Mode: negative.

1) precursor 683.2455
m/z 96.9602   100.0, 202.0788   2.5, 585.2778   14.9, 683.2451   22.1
Formula only (level 4): ion C23H44FN4O16S-; adduct uncertain.
Peaks: m/z 683.2451 C23H44FN4O16S- precursor | m/z 585.2778 C23H42FN4O12- (H2O4S lost) | m/z 96.9602 HO4S-

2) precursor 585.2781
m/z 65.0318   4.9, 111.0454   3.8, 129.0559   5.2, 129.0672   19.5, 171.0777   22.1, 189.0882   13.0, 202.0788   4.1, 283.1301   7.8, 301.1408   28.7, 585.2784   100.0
Ion formula C26H41N4O11-; adduct and structure open. Estimated probability 0.91.
Peaks: m/z 585.2784 C26H41N4O11- precursor | m/z 301.1408 C13H21N2O6- | m/z 283.1301 C13H19N2O5- | m/z 189.0882 C7H13N2O4- | m/z 171.0777 C7H11N2O3- | m/z 129.0672 C5H9N2O2- | m/z 129.0559 C6H9O3- | m/z 111.0454 C6H7O2-

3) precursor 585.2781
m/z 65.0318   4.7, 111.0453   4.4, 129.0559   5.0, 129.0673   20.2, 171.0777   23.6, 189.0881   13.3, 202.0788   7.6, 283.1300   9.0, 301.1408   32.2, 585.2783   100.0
Ion formula C26H41N4O11-; adduct and structure open. Estimated probability 0.91.
Peaks: m/z 585.2783 C26H41N4O11- precursor | m/z 301.1408 C13H21N2O6- | m/z 283.1300 C13H19N2O5- | m/z 189.0881 C7H13N2O4- | m/z 171.0777 C7H11N2O3- | m/z 129.0673 C5H9N2O2- | m/z 129.0559 C6H9O3- | m/z 111.0453 C6H7O2-

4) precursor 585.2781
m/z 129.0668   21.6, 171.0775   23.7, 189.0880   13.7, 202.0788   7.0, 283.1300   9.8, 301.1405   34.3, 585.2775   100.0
Ion formula C26H41N4O11-; adduct and structure open. Estimated probability 0.91.
Peaks: m/z 585.2775 C26H41N4O11- precursor | m/z 301.1405 C13H21N2O6- | m/z 283.1300 C13H19N2O5- | m/z 189.0880 C7H13N2O4- | m/z 171.0775 C7H11N2O3- | m/z 129.0668 C5H9N2O2-

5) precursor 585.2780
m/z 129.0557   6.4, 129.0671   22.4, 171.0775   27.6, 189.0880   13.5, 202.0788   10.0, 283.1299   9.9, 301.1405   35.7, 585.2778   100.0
Ion formula C26H41N4O11-; adduct and structure open. Estimated probability 0.91.
Peaks: m/z 585.2778 C26H41N4O11- precursor | m/z 301.1405 C13H21N2O6- | m/z 283.1299 C13H19N2O5- | m/z 189.0880 C7H13N2O4- | m/z 171.0775 C7H11N2O3- | m/z 129.0671 C5H9N2O2- | m/z 129.0557 C6H9O3-

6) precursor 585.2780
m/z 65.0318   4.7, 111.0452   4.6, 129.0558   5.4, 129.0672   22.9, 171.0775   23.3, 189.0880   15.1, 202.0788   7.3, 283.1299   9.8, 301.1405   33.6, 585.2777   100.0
Ion formula C26H41N4O11-; adduct and structure open. Estimated probability 0.91.
Peaks: m/z 585.2777 C26H41N4O11- precursor | m/z 301.1405 C13H21N2O6- | m/z 283.1299 C13H19N2O5- | m/z 189.0880 C7H13N2O4- | m/z 171.0775 C7H11N2O3- | m/z 129.0672 C5H9N2O2- | m/z 129.0558 C6H9O3- | m/z 111.0452 C6H7O2-

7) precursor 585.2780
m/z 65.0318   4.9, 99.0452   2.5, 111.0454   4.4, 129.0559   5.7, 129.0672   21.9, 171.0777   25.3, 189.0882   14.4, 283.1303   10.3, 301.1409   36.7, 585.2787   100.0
Ion formula C26H41N4O11-; adduct and structure open. Estimated probability 0.91.
Peaks: m/z 585.2787 C26H41N4O11- precursor | m/z 301.1409 C13H21N2O6- | m/z 283.1303 C13H19N2O5- | m/z 189.0882 C7H13N2O4- | m/z 171.0777 C7H11N2O3- | m/z 129.0672 C5H9N2O2- | m/z 129.0559 C6H9O3- | m/z 111.0454 C6H7O2- | m/z 99.0452 C5H7O2-

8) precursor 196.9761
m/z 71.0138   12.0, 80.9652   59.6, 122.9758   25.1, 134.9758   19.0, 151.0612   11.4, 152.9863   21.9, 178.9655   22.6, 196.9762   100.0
Ion formula C4H5O7S-; adduct and structure open. Estimated probability 1.00.
Peaks: m/z 196.9762 C4H5O7S- precursor | m/z 178.9655 C4H3O6S- (H2O lost) | m/z 152.9863 C3H5O5S- (CO2 lost) | m/z 134.9758 C3H3O4S- (CH2O3 lost) | m/z 122.9758 C2H3O4S- (C2H2O3 lost) | m/z 80.9652 HO3S- (C4H4O4 lost) | m/z 71.0138 C3H3O2- (CH2O5S lost)
